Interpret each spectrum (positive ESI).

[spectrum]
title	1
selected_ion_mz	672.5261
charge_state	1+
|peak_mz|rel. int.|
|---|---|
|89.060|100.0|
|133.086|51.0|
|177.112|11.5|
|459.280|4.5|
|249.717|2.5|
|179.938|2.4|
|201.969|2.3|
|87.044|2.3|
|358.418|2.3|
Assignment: Likely formula C34H70O11 ([M+NH4]+, ion C34H74NO11+). Class: Organooxygen compounds. Estimated probability 0.91. Observed at 7.6 min.
Chance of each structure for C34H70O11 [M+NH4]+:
0.28 CCCCCCCCCCCCCCOCCOCCOCCOCCOCCOCCOCCOCCOCCOCCO
0.05 CCCCCCCCCCCCC(C)OCCOCCOCCOCCOCCOCCOCCOCCOCCOCCO (in silico)
0.67 other
Assigned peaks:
459.280 C20H43O11+
177.112 C8H17O4+
133.086 C6H13O3+
89.060 C4H9O2+

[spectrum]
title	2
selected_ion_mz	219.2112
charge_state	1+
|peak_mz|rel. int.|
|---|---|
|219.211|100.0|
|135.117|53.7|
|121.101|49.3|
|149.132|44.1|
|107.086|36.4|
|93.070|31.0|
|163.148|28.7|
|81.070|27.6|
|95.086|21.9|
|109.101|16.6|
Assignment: Composition C16H27+; not identified further. Estimated probability 1.00. Observed at 7.7 min.
Assigned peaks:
219.211 precursor
163.148 C12H19+
149.132 C11H17+
135.117 C10H15+
121.101 C9H13+
109.101 C8H13+
107.086 C8H11+
95.086 C7H11+
93.070 C7H9+
81.070 C6H9+

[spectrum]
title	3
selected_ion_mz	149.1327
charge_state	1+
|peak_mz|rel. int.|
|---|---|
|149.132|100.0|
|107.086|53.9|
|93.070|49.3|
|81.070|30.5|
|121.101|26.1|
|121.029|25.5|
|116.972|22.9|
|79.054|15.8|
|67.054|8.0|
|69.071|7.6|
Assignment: Composition C11H17+; not identified further. Estimated probability 1.00. Observed at 7.7 min.
Assigned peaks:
149.132 precursor
121.101 C9H13+
107.086 C8H11+
93.070 C7H9+
81.070 C6H9+
79.054 C6H7+
69.071 C5H9+
67.054 C5H7+

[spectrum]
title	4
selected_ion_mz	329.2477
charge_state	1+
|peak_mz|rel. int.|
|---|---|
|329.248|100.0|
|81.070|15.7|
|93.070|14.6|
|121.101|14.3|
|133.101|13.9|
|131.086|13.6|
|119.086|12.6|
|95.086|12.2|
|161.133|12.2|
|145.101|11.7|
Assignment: Composition C22H33O2+; not identified further. Class: Fatty Acyls. Estimated probability 1.00. Observed at 7.7 min.
Assigned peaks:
329.248 precursor
161.133 C12H17+
145.101 C11H13+
133.101 C10H13+
131.086 C10H11+
121.101 C9H13+
119.086 C9H11+
95.086 C7H11+
93.070 C7H9+
81.070 C6H9+

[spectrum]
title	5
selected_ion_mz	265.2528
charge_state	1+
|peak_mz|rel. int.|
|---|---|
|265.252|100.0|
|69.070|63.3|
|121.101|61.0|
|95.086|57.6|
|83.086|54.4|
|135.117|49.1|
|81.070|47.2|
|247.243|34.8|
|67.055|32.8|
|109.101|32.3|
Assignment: Composition C18H33O+; not identified further. Class: Fatty Acyls. Estimated probability 1.00. Observed at 7.8 min.
Assigned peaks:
265.252 precursor
247.243 C18H31+
135.117 C10H15+
121.101 C9H13+
109.101 C8H13+
95.086 C7H11+
83.086 C6H11+
81.070 C6H9+
69.070 C5H9+
67.055 C5H7+

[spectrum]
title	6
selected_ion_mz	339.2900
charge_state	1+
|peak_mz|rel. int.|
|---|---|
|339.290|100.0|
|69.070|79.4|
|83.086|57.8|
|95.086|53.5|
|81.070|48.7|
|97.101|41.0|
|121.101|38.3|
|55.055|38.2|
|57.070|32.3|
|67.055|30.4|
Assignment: Composition C21H39O3+; not identified further. Class: Glycerolipids. Estimated probability 1.00. Observed at 7.8 min.
Assigned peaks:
339.290 precursor
121.101 C9H13+
97.101 C7H13+
95.086 C7H11+
83.086 C6H11+
81.070 C6H9+
69.070 C5H9+
67.055 C5H7+
57.070 C4H9+
55.055 C4H7+

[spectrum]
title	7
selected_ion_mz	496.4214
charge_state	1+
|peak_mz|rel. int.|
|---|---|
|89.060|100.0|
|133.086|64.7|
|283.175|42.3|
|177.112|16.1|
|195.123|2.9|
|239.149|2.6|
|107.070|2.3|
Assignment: Likely formula C26H54O7 ([M+NH4]+, ion C26H58NO7+). Class: Organooxygen compounds. Estimated probability 0.92. Observed at 7.8 min.
Chance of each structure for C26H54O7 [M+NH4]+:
0.30 3,6,9,12,15,18-Hexaoxadotriacontan-1-ol, CCCCCCCCCCCCCCOCCOCCOCCOCCOCCOCCO
0.07 CCCCCCCCCCCCC(C)OCCOCCOCCOCCOCCOCCO (in silico)
0.63 other
Assigned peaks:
283.175 C12H27O7+

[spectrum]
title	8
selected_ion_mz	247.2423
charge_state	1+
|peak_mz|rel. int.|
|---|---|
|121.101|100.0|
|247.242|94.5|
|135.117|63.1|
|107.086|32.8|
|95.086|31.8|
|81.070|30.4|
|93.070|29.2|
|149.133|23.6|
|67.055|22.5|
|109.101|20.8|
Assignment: Composition C18H31+; not identified further. Estimated probability 1.00. Observed at 7.8 min.
Assigned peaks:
247.242 precursor
149.133 C11H17+
135.117 C10H15+
121.101 C9H13+
109.101 C8H13+
107.086 C8H11+
95.086 C7H11+
93.070 C7H9+
81.070 C6H9+
67.055 C5H7+

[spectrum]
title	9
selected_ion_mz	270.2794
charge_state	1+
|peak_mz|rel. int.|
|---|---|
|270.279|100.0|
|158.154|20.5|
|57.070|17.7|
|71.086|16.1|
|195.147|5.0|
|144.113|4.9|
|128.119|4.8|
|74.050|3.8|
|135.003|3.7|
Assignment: Likely formula C17H35NO ([M+H]+, ion C17H36NO+). Estimated probability 0.94. Observed at 7.9 min.
Chance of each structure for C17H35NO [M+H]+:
0.28 N,N-bis(2-ethylhexyl)formamide, CCCCC(CC)CN(C=O)CC(CC)CCCC
0.06 N,N-dioctylformamide, CCCCCCCCN(C=O)CCCCCCCC
0.04 N-octylnonanamide, CCCCCCCCNC(=O)CCCCCCCC
0.62 other
Assigned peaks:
270.279 precursor
158.154 C9H20NO+
71.086 C5H11+
57.070 C4H9+

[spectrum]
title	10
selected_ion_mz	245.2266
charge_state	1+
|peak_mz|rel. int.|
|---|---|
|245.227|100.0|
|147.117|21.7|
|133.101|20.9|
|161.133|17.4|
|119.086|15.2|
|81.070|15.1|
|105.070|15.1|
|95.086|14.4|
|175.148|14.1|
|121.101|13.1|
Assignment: Composition C18H29+; not identified further. Estimated probability 1.00. Observed at 7.9 min.
Assigned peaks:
245.227 precursor
175.148 C13H19+
161.133 C12H17+
147.117 C11H15+
133.101 C10H13+
121.101 C9H13+
119.086 C9H11+
105.070 C8H9+
95.086 C7H11+
81.070 C6H9+

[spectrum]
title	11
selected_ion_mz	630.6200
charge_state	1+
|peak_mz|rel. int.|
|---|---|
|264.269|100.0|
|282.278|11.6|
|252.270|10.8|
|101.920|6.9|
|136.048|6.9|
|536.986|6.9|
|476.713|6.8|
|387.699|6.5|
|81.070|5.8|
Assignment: Cer 18:1;O2/24:1, C42H81NO3, [M+H-H2O]+; ceramide by its class-specific fragments. Double-bond positions are not determined. Observed at 7.9 min.
Assigned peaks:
264.269 C18H34N+
81.070 C6H9+

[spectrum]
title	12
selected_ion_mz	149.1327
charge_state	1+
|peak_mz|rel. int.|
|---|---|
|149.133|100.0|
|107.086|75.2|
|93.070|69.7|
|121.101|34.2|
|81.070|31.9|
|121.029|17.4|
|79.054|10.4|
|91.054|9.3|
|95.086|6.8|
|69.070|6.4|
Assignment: Composition C11H17+; not identified further. Estimated probability 1.00. Observed at 8.4 min.
Assigned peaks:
149.133 precursor
121.101 C9H13+
107.086 C8H11+
95.086 C7H11+
93.070 C7H9+
91.054 C7H7+
81.070 C6H9+
79.054 C6H7+
69.070 C5H9+

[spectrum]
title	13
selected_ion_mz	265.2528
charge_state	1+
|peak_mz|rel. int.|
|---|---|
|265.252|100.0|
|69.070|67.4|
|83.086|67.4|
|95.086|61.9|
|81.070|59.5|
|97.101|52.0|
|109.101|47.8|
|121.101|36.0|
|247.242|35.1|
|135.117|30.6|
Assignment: C18H34O2, seen as [M+H-H2O]+: FA 18:1. Double-bond position and branching are not determined. Compound class: fatty acid. Observed at 8.4 min.
Assigned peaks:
265.252 precursor
247.242 C18H31+
135.117 C10H15+
121.101 C9H13+
109.101 C8H13+
97.101 C7H13+
95.086 C7H11+
83.086 C6H11+
81.070 C6H9+
69.070 C5H9+

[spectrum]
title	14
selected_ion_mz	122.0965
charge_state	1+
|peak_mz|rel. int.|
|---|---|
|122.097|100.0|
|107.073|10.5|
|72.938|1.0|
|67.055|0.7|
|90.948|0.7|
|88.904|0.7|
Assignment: Likely formula C8H11N ([M+H]+, ion C8H12N+). Estimated probability 0.99. Observed at 9.6 min.
Chance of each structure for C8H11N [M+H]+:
0.49 N,N-Dimethylaniline, CN(C)c1ccccc1
0.05 2-methylidene-5-propan-2-ylpyrrole, C=C1C=CC(C(C)C)=N1
0.03 2-ethylidene-4-methyl-1H-pyridine, CC=C1C=C(C)C=CN1
0.43 other
Assigned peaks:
122.097 precursor
107.073 C7H9N+•
67.055 C5H7+

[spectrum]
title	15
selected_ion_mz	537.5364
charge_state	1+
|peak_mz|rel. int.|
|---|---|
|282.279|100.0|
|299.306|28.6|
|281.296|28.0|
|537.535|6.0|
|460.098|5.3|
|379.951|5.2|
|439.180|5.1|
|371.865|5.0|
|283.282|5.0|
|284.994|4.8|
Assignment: Likely formula C34H68N2O2 ([M+H]+, ion C34H69N2O2+). Class: Fatty Acyls. Estimated probability 0.97. Observed at 11.4 min.
Chance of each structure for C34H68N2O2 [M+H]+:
0.57 N-[2-(hexadecanoylamino)ethyl]hexadecanamide, CCCCCCCCCCCCCCCC(=O)NCCNC(=O)CCCCCCCCCCCCCCC
0.43 other
Assigned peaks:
537.535 precursor
299.306 C18H39N2O+
282.279 C18H36NO+
281.296 C18H37N2+

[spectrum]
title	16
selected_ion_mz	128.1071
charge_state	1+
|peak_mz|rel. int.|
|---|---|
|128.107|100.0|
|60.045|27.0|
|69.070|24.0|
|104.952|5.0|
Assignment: Likely formula C7H13NO ([M+H]+, ion C7H14NO+). Estimated probability 0.91. Observed at 11.7 min.
Assigned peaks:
128.107 precursor
69.070 C5H9+
60.045 C2H6NO+

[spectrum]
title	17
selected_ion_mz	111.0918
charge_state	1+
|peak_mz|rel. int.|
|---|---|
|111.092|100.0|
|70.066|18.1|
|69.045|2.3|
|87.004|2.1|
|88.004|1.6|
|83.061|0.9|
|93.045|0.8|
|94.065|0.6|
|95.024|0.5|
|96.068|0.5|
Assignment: Composition C6H11N2+; not identified further. Estimated probability 1.00. Observed at 11.8 min.
Assigned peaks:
111.092 precursor
83.061 C4H7N2+
70.066 C4H8N+
69.045 C3H5N2+

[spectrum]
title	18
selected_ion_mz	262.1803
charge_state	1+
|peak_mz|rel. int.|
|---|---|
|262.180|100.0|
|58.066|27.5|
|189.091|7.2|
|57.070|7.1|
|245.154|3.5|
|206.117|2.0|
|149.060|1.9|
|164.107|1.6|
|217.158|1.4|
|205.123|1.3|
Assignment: Composition C16H24NO2+; not identified further. Estimated probability 1.00. Observed at 11.8 min.
Assigned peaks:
262.180 precursor
245.154 C16H21O2+
217.158 C15H21O+
206.117 C12H16NO2+
205.123 C13H17O2+
189.091 C12H13O2+
164.107 C10H14NO+
149.060 C9H9O2+
58.066 C3H8N+
57.070 C4H9+

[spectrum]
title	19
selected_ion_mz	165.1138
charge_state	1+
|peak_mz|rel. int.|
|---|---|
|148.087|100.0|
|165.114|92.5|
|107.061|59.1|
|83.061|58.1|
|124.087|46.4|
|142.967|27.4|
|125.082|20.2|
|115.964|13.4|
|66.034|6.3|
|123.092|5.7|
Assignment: Composition C8H13N4+; not identified further. Estimated probability 1.00. Observed at 11.8 min.
Assigned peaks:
165.114 precursor
148.087 C8H10N3+
125.082 C5H9N4+
124.087 C6H10N3+
123.092 C7H11N2+
107.061 C6H7N2+
83.061 C4H7N2+
66.034 C4H4N+

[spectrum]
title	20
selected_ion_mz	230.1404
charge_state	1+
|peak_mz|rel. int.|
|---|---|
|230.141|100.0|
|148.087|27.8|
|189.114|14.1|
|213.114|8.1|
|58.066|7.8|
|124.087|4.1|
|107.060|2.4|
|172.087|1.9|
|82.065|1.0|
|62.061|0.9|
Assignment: Composition C12H16N5+; not identified further. Class: Diazines. Estimated probability 1.00. Observed at 11.8 min.
Assigned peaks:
230.141 precursor
213.114 C12H13N4+
189.114 C10H13N4+
172.087 C10H10N3+
148.087 C8H10N3+
124.087 C6H10N3+
107.060 C6H7N2+
58.066 C3H8N+

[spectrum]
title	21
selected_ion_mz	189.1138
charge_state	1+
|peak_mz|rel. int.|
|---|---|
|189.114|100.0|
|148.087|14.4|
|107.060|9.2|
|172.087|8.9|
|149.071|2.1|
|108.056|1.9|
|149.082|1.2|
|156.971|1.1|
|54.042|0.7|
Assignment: Composition C10H13N4+; not identified further. May be an in-source fragment. Estimated probability 1.00. Observed at 11.8 min.
Assigned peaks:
189.114 precursor
172.087 C10H10N3+
149.082 C7H9N4+
148.087 C8H10N3+
108.056 C5H6N3+
107.060 C6H7N2+

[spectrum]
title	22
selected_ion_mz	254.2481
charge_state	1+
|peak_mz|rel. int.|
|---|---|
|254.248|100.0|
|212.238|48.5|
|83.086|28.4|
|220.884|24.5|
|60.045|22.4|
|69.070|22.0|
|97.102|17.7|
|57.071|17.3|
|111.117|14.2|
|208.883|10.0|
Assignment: Composition C16H32NO+; not identified further. Estimated probability 1.00. Observed at 11.8 min.
Chance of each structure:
0.19 N-[(Z)-tetradec-9-enyl]acetamide, CCCCC=CCCCCCCCCNC(C)=O as [M+H]+
0.04 N-(3-hydroxytetradecan-2-yl)acetamide, CCCCCCCCCCCC(O)C(C)NC(C)=O as [M+H-H2O]+
0.77 other
Assigned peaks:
254.248 precursor
212.238 C14H30N+
111.117 C8H15+
97.102 C7H13+
83.086 C6H11+
69.070 C5H9+
60.045 C2H6NO+
57.071 C4H9+

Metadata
Organism or sample type: Mus musculus
Acquired on: Q Exactive
Sample metadata: extract: methanol-water (1:1); sex: female; method: C18 reverse phase, positive ESI, Q Exactive; material: vagina
Title: ABX 3D Mouse Plates 17-21
Keywords: Antibiotics, mouse models
Repository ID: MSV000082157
